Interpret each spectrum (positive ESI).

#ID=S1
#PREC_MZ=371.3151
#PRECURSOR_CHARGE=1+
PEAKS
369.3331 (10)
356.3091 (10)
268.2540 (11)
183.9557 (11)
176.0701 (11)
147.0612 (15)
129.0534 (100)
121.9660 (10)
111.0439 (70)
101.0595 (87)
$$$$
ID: The ion is C22H43O4+. Confidence 0.98. tR 15.1 min.
Fragment ions: 129.0534 C6H9O3+; 111.0439 C6H7O2+; 101.0595 C5H9O2+

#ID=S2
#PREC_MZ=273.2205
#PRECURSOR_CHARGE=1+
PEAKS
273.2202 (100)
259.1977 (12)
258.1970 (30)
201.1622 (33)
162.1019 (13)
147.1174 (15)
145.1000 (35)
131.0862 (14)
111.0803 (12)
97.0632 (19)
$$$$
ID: The ion is C19H29O+. Confidence 1.00. tR 18.7 min.
Fragment ions: 273.2202 precursor; 201.1622 C15H21+; 147.1174 C11H15+; 145.1000 C11H13+; 131.0862 C10H11+; 111.0803 C7H11O+; 97.0632 C6H9O+

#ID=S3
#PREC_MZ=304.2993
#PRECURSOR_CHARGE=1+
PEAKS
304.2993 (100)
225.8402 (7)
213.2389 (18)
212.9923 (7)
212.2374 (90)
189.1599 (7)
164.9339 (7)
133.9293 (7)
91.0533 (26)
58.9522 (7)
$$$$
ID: The ion is C21H38N+. Likely class: Benzene and substituted derivatives. Confidence 1.00. tR 10.3 min.
Fragment ions: 304.2993 precursor; 212.2374 C14H30N+; 91.0533 C7H7+

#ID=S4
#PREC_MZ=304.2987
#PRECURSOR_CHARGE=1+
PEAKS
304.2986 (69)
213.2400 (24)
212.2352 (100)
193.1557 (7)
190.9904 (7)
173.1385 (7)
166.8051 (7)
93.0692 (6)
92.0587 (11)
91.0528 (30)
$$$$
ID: The ion is C21H38N+. Likely class: Benzene and substituted derivatives. Confidence 1.00. tR 6.3 min.
Fragment ions: 304.2986 precursor; 212.2352 C14H30N+; 93.0692 C7H9+; 91.0528 C7H7+

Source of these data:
MS platform: maXis
Study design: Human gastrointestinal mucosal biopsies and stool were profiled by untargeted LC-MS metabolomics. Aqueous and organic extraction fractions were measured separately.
Method: aqueous extract, maXis
Run type: blank
Title: Human dataset
Accession: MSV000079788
